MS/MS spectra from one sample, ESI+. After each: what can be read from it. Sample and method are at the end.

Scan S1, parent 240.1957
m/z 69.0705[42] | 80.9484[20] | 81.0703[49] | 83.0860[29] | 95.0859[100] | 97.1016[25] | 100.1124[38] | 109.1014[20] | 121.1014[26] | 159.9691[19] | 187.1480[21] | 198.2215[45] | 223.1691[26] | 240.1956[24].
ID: The ion is C14H26NO2+. (p = 0.99). Observed at 254 s.
Peaks:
69.0705: C5H9+
81.0703: C6H9+
83.0860: C6H11+
95.0859: C7H11+
97.1016: C7H13+
109.1014: C8H13+
121.1014: C9H13+
187.1480: C14H19+
223.1691: C14H23O2+
240.1956: C14H26NO2+ precursor

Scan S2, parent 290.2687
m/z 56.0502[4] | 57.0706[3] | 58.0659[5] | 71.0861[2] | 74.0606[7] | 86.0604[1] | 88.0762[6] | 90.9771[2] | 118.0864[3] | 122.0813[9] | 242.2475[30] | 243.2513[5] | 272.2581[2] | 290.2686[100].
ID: C16H36NO3+; most likely C16H35NO3 as [M+H]+. No structure assigned. Likely class: Organonitrogen compounds. (p = 0.90). Observed at 262 s.
Ranked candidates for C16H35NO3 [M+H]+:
N,N-bis(2-hydroxyethyl)dodecan-1-amine oxide, CCCCCCCCCCCC[N+]([O-])(CCO)CCO: 0.49
other: 0.51
Peaks:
56.0502: C3H6N+
57.0706: C4H9+
58.0659: C3H8N+
71.0861: C5H11+
74.0606: C3H8NO+
86.0604: C4H8NO+
88.0762: C4H10NO+
118.0864: C5H12NO2+
122.0813: C4H12NO3+
242.2475: C15H32NO+
272.2581: C16H34NO2+
290.2686: C16H36NO3+ precursor

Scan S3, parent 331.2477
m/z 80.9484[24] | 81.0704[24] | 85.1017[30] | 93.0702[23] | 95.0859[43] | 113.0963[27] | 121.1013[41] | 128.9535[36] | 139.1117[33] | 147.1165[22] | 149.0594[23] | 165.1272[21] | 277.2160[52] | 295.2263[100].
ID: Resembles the [M+H]+ spectrum of FA 18:1;O2 (m/z 315.2530); the precursor differs by +O. Ion C18H35O5+, neutral C18H34O5. The link is tentative. Observed at 264 s.
Peaks:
81.0704: C6H9+
85.1017: C6H13+
93.0702: C7H9+
95.0859: C7H11+
113.0963: C7H13O+
121.1013: C9H13+
139.1117: C9H15O+
147.1165: C11H15+
149.0594: C9H9O2+
165.1272: C11H17O+
277.2160: C18H29O2+
295.2263: C18H31O3+

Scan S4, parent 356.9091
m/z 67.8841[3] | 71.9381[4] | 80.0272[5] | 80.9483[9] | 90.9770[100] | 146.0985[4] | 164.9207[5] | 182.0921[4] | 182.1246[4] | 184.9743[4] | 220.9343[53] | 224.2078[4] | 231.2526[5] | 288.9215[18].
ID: Unknown. Observed at 275 s.

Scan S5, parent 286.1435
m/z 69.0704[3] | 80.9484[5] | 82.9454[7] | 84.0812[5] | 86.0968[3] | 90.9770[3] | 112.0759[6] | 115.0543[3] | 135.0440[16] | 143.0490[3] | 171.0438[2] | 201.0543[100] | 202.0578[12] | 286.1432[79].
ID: Neutral formula C17H19NO3 ([M+H]+); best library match Piperine, SMILES O=C(C=CC=Cc1ccc2c(c1)OCO2)N1CCCCC1. (Alkaloids and derivatives). Observed at 276 s.
Peaks:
84.0812: C5H10N+ tetrahydropyridinium (piperidine type)
86.0968: C5H12N+ (*N1CCCCC1)
112.0759: C6H10NO+ (*C(=O)N1CCCCC1)
115.0543: C9H7+
135.0440: C8H7O2+
143.0490: C10H7O+
171.0438: C11H7O2+
201.0543: C12H9O3+ (*C(=O)C=CC=Cc1ccc2c(c1)OCO2)
286.1432: C17H20NO3+ precursor

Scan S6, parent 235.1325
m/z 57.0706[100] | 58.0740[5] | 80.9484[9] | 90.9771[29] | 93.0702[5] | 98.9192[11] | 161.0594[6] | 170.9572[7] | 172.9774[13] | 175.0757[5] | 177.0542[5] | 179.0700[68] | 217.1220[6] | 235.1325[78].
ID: C14H19O3+; most likely C14H18O3 as [M+H]+. No structure assigned. (p = 0.94). Observed at 276 s.
Ranked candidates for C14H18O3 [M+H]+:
7-tert-butyl-5,8-dihydroxy-3,4-dihydro-2H-naphthalen-1-one, CC(C)(C)c1cc(O)c2c(c1O)C(=O)CCC2: 0.09
1-(3-acetyl-5-tert-butyl-2-hydroxyphenyl)ethanone, CC(=O)c1cc(C(C)(C)C)cc(C(C)=O)c1O: 0.04
CC(C)(C)c1cc(C(=O)O)c(O)c2c1CCC2: 0.04
other: 0.83
Peaks:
57.0706: C4H9+
93.0702: C7H9+
161.0594: C10H9O2+
175.0757: C11H11O2+
177.0542: C10H9O3+
179.0700: C10H11O3+
217.1220: C14H17O2+
235.1325: C14H19O3+ precursor

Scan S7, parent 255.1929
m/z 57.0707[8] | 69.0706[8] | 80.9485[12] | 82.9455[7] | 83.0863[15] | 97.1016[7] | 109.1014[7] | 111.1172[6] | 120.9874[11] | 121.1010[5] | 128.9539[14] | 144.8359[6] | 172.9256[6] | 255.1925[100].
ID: C13H28NaO3+; most likely C13H28O3 as [M+Na]+. No structure assigned. Likely class: Organooxygen compounds. This ion alone may not settle the call. (p = 0.93). Observed at 300 s.
Peaks:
57.0707: C4H9+
69.0706: C5H9+
83.0863: C6H11+
97.1016: C7H13+
109.1014: C8H13+
111.1172: C8H15+
121.1010: C9H13+
255.1925: C13H28NaO3+ precursor

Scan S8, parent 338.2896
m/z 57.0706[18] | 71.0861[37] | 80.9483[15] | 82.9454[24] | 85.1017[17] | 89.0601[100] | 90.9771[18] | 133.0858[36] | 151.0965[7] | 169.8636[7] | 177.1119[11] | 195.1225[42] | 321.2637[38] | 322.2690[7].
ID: C17H40NO5+; most likely C17H36O5 as [M+NH4]+. No structure assigned. Likely class: Organooxygen compounds. (p = 0.99). Observed at 302 s.
Ranked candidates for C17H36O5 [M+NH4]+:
2-[2-[2-(2-nonoxyethoxy)ethoxy]ethoxy]ethanol, CCCCCCCCCOCCOCCOCCOCCO: 0.29
2-[2-[2-[2-(7-methyloctoxy)ethoxy]ethoxy]ethoxy]ethanol, CC(C)CCCCCCOCCOCCOCCOCCO: 0.18
2-[2-[2-[2-(6-methyloctoxy)ethoxy]ethoxy]ethoxy]ethanol, CCC(C)CCCCCOCCOCCOCCOCCO: 0.09
other: 0.44
Peaks:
57.0706: C4H9+
71.0861: C5H11+
85.1017: C6H13+
151.0965: C6H15O4+
195.1225: C8H19O5+
321.2637: C17H37O5+

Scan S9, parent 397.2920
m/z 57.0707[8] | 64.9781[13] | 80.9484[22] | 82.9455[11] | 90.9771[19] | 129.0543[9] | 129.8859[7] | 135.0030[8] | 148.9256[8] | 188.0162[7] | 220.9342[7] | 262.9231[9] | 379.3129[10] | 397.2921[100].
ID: No confident match or formula. Observed at 325 s.

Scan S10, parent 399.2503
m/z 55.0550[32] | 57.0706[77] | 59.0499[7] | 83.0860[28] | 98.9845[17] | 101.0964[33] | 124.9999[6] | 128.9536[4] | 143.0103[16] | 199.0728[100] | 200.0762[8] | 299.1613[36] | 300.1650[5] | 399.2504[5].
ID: Best structure, with high confidence: Tri(butoxyethyl)phosphate, CCCCOCCOP(=O)(OCCOCCCC)OCCOCCCC (C18H39O7P, [M+H]+). Likely class: Organic phosphoric acids and derivatives. (p = 0.97). Observed at 333 s.
Ranked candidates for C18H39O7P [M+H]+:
Tri(butoxyethyl)phosphate, CCCCOCCOP(=O)(OCCOCCCC)OCCOCCCC: 0.97
other: 0.03
Peaks:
55.0550: C4H7+
57.0706: C4H9+ (*CCCC)
59.0499: C3H7O+
83.0860: C6H11+
98.9845: H4O4P+
101.0964: C6H13O+ (*CCOCCCC)
124.9999: C2H6O4P+
143.0103: C2H8O5P+
199.0728: C6H16O5P+
299.1613: C12H28O6P+ (*OP(=O)(OCCOCCCC)OCCOCCCC)
399.2504: C18H40O7P+ precursor

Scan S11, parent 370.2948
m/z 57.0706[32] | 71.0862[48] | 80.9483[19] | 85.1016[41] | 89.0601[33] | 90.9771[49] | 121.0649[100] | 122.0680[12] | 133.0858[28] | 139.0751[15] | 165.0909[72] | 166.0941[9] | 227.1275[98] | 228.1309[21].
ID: C21H40NO4+; most likely C21H36O4 as [M+NH4]+. No structure assigned. Likely class: Phenol ethers. (p = 0.99). Observed at 350 s.
Ranked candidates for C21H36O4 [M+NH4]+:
CCCCCCC(C)(C)c1ccc(OCCOCCOCCO)cc1: 0.30
other: 0.70
Peaks:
57.0706: C4H9+
71.0862: C5H11+
85.1016: C6H13+
121.0649: C8H9O+
139.0751: C8H11O2+
165.0909: C10H13O2+
227.1275: C12H19O4+

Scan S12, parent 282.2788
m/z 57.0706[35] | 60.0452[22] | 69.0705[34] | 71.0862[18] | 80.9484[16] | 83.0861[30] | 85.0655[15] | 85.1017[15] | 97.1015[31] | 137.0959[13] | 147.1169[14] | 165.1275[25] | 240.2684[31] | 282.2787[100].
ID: The ion is C18H36NO+. May be an in-source fragment. (p = 0.99). Observed at 352 s.
Peaks:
57.0706: C4H9+
60.0452: C2H6NO+
69.0705: C5H9+
71.0862: C5H11+
83.0861: C6H11+
85.0655: C5H9O+
85.1017: C6H13+
97.1015: C7H13+
137.0959: C9H13O+
147.1169: C11H15+
240.2684: C16H34N+
282.2787: C18H36NO+ precursor

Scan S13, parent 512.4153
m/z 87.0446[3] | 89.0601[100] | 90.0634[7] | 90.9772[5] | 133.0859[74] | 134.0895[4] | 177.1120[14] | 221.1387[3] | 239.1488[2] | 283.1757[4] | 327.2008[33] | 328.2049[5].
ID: C26H58NO8+; most likely C26H54O8 as [M+NH4]+. No structure assigned. Likely class: Organooxygen compounds. (p = 0.95). Observed at 352 s.
Ranked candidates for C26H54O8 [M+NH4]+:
Dodecylheptaglycol, CCCCCCCCCCCCOCCOCCOCCOCCOCCOCCOCCO: 0.30
CCCCCCCCCCC(C)OCCOCCOCCOCCOCCOCCOCCO (in silico): 0.05
other: 0.65
Peaks:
89.0601: C4H9O2+
133.0859: C6H13O3+
177.1120: C8H17O4+
327.2008: C14H31O8+

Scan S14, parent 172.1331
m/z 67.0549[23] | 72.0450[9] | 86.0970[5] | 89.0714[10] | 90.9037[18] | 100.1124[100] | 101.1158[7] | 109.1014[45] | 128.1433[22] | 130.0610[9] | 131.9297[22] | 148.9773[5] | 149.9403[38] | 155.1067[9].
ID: The ion is C9H18NO2+. (p = 1.00). Observed at 355 s.
Peaks:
67.0549: C5H7+
109.1014: C8H13+
155.1067: C9H15O2+

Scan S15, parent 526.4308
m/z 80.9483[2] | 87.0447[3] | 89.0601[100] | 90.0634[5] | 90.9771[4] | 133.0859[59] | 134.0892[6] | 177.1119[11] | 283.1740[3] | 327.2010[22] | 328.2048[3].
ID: C27H60NO8+; most likely C27H56O8 as [M+NH4]+. No structure assigned. Likely class: Organooxygen compounds. (p = 0.97). Observed at 368 s.
Ranked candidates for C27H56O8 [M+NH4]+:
CCCCCCCCCCCCCOCCOCCOCCOCCOCCOCCOCCO: 0.19
CCCCCCCCCCCC(C)OCCOCCOCCOCCOCCOCCOCCO (in silico): 0.10
other: 0.71
Peaks:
327.2010: C14H31O8+

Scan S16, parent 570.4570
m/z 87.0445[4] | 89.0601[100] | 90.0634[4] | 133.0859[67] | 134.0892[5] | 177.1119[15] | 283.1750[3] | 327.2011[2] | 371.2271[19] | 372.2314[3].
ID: C29H64NO9+; most likely C29H60O9 as [M+NH4]+. No structure assigned. Likely class: Organooxygen compounds. (p = 0.96). Observed at 369 s.
Ranked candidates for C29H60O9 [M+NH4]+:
CCCCCCCCCCCC(C)OCCOCCOCCOCCOCCOCCOCCOCCO: 0.26
CCCCCCCCCCCCCOCCOCCOCCOCCOCCOCCOCCOCCO: 0.14
CCCCCCCCCCC(CC)OCCOCCOCCOCCOCCOCCOCCOCCO (in silico): 0.04
CCCCCCC(CCCCCC)OCCOCCOCCOCCOCCOCCOCCOCCO (in silico): 0.03
other: 0.53
Peaks:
89.0601: C4H9O2+
133.0859: C6H13O3+
177.1119: C8H17O4+
371.2271: C16H35O9+

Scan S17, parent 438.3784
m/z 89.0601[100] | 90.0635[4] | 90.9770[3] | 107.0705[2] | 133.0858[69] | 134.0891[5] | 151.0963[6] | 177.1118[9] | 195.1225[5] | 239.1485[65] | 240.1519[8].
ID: C23H52NO6+; most likely C23H48O6 as [M+NH4]+. No structure assigned. Likely class: Organooxygen compounds. (p = 0.90). Observed at 372 s.
Ranked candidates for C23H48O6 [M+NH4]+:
2-[2-[2-[2-(2-tridecoxyethoxy)ethoxy]ethoxy]ethoxy]ethanol, CCCCCCCCCCCCCOCCOCCOCCOCCOCCO: 0.13
CCCCCCCCCCCC(C)OCCOCCOCCOCCOCCO (in silico): 0.08
CCCCCCCC(CCCCC)OCCOCCOCCOCCOCCO: 0.03
other: 0.76
Peaks:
151.0963: C6H15O4+
195.1225: C8H19O5+
239.1485: C10H23O6+

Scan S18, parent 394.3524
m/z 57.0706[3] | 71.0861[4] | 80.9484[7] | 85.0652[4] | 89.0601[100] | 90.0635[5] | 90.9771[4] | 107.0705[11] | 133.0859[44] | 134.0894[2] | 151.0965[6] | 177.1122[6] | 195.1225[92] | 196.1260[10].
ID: C21H48NO5+; most likely C21H44O5 as [M+NH4]+. No structure assigned. Likely class: Organooxygen compounds. (p = 0.98). Observed at 373 s.
Ranked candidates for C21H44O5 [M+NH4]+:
2-[2-[2-(2-tridecoxyethoxy)ethoxy]ethoxy]ethanol, CCCCCCCCCCCCCOCCOCCOCCOCCO: 0.13
2-[2-[2-(2-tridecan-7-yloxyethoxy)ethoxy]ethoxy]ethanol, CCCCCCC(CCCCCC)OCCOCCOCCOCCO: 0.06
CCCCCCCCCCCC(C)OCCOCCOCCOCCO (in silico): 0.04
other: 0.77
Peaks:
107.0705: C4H11O3+
151.0965: C6H15O4+
195.1225: C8H19O5+

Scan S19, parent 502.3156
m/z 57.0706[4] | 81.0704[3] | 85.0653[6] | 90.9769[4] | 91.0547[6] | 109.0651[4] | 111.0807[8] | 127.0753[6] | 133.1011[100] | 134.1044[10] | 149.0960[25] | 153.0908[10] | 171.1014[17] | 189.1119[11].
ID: [M+NH4]+ of C29H40O6; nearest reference C12OC(c3ccc(CCC)cc3)OC(C(O)CO)C1OC(c1ccc(CCC)cc1)OC2CCC, or a close isomer. Class: Benzenoids / Benzene and substituted derivatives. Observed at 373 s.
Peaks:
85.0653: C5H9O+
91.0547: C7H7+
109.0651: C7H9O+
133.1011: C10H13+
149.0960: C10H13O+
153.0908: C9H13O2+
171.1014: C9H15O3+
189.1119: C9H17O4+

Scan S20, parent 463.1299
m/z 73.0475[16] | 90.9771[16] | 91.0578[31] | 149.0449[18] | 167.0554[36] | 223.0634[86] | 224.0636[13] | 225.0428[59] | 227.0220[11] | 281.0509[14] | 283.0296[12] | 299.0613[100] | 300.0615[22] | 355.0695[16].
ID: [M+H-2H2O]+ of C23H25F3N2O5S; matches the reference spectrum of CC1CN(c2ccc(OC(F)(F)F)cc2)CC(C)N1S(=O)(=O)c1cccc2c1CC(C(=O)O)C2. Stereochemistry is not determined. Observed at 379 s.
Peaks:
91.0578: C4H11S+
283.0296: C15H9NO3S+•
299.0613: C16H13NO3S+•
355.0695: C19H10F3N2O2+

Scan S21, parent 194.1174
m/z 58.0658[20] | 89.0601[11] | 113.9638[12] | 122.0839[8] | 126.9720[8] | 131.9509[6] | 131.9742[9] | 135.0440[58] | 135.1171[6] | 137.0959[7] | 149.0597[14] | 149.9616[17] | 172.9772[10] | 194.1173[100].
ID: C11H16NO2+; most likely C11H15NO2 as [M+H]+. No structure assigned. (p = 0.95). Observed at 381 s.
Ranked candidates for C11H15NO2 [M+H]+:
1,3-Benzodioxolylbutanamine, CCC(N)Cc1ccc2c(c1)OCO2: 0.08
CNC(C)Cc1cccc(C(=O)O)c1 (in silico): 0.03
other: 0.89
Peaks:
58.0658: C3H8N+
135.0440: C8H7O2+
135.1171: C10H15+
137.0959: C9H13O+
149.0597: C9H9O2+
194.1173: C11H16NO2+ precursor

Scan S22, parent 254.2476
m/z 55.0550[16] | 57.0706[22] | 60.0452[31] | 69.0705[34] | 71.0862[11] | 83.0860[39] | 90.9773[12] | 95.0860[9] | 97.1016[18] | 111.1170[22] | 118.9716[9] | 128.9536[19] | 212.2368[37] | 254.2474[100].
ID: The ion is C16H32NO+. (p = 1.00). Observed at 384 s.
Ranked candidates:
N-[(Z)-tetradec-9-enyl]acetamide, CCCCC=CCCCCCCCCNC(C)=O as [M+H]+: 0.12
N-(3-hydroxytetradecan-2-yl)acetamide, CCCCCCCCCCCC(O)C(C)NC(C)=O as [M+H-H2O]+: 0.07
other: 0.81
Peaks:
55.0550: C4H7+
57.0706: C4H9+
60.0452: C2H6NO+
69.0705: C5H9+
71.0862: C5H11+
83.0860: C6H11+
95.0860: C7H11+
97.1016: C7H13+
111.1170: C8H15+
212.2368: C14H30N+
254.2474: C16H32NO+ precursor

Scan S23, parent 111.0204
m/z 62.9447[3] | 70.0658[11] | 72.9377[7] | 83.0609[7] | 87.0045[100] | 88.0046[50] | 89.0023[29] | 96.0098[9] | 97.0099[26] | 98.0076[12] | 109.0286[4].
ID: Unassigned. Observed at 386 s.

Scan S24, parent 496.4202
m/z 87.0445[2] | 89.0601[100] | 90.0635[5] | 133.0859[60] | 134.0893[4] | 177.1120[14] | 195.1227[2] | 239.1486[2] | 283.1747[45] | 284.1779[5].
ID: C26H58NO7+; most likely C26H54O7 as [M+NH4]+. No structure assigned. Likely class: Organooxygen compounds. (p = 0.92). Observed at 390 s.
Ranked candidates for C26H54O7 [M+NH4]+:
3,6,9,12,15,18-Hexaoxadotriacontan-1-ol, CCCCCCCCCCCCCCOCCOCCOCCOCCOCCOCCO: 0.30
CCCCCCCCCCCCC(C)OCCOCCOCCOCCOCCOCCO (in silico): 0.07
other: 0.63
Peaks:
283.1747: C12H27O7+

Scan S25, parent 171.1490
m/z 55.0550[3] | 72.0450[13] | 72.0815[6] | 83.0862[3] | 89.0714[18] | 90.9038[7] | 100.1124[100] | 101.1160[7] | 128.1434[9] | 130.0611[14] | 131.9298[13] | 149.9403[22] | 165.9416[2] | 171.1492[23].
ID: C9H19N2O+; most likely C9H18N2O as [M+H]+. No structure assigned. (p = 0.90). Observed at 416 s.
Ranked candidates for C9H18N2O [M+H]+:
2-amino-N-cyclohexylpropanamide, CC(N)C(=O)NC1CCCCC1: 0.21
other: 0.79
Peaks:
72.0450: C3H6NO+
72.0815: C4H10N+
89.0714: C3H9N2O+
100.1124: C6H14N+
128.1434: C8H18N+
171.1492: C9H19N2O+ precursor

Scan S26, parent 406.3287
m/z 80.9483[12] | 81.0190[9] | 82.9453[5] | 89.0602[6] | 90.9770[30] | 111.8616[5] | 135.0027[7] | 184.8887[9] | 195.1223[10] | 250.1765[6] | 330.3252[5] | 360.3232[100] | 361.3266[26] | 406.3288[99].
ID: C23H45NNaO3+; most likely C23H45NO3 as [M+Na]+. No structure assigned. This ion alone may not settle the call. (p = 0.92). Observed at 418 s.
Peaks:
360.3232: C22H43NNaO+
406.3288: C23H45NNaO3+ precursor

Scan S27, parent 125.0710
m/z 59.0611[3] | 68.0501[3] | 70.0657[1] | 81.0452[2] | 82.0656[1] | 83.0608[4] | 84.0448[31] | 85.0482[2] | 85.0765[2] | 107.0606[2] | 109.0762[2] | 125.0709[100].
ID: The ion is C6H9N2O+. (p = 1.00). Observed at 431 s.
Peaks:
59.0611: C2H7N2+
68.0501: C4H6N+
81.0452: C4H5N2+
83.0608: C4H7N2+
84.0448: C4H6NO+
107.0606: C6H7N2+
125.0709: C6H9N2O+ precursor

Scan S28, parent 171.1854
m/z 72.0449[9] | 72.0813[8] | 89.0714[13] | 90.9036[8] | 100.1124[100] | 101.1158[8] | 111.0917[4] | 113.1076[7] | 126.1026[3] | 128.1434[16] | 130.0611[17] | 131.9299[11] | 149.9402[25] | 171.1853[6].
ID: C10H23N2+; most likely C10H22N2 as [M+H]+. No structure assigned. (p = 0.90). Observed at 433 s.
Peaks:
72.0813: C4H10N+
100.1124: C6H14N+
113.1076: C6H13N2+
128.1434: C8H18N+
171.1853: C10H23N2+ precursor

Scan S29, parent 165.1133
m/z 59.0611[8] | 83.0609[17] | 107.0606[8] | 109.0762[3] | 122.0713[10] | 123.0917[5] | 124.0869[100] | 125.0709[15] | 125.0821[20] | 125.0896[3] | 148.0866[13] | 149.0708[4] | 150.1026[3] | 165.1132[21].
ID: The ion is C8H13N4+. (p = 1.00). Observed at 435 s.
Peaks:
59.0611: C2H7N2+
83.0609: C4H7N2+
107.0606: C6H7N2+
122.0713: C6H8N3+
123.0917: C7H11N2+
124.0869: C6H10N3+
125.0821: C5H9N4+
148.0866: C8H10N3+
165.1132: C8H13N4+ precursor

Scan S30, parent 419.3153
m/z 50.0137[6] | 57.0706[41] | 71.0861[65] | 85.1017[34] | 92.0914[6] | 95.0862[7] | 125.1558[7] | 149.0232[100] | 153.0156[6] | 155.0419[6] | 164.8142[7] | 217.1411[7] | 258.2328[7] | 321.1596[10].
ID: No confident match or formula. Observed at 444 s.

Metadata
Sample origin: Homo sapiens
Mass spectrometer: Q Exactive
Material: blood plasma
Dataset: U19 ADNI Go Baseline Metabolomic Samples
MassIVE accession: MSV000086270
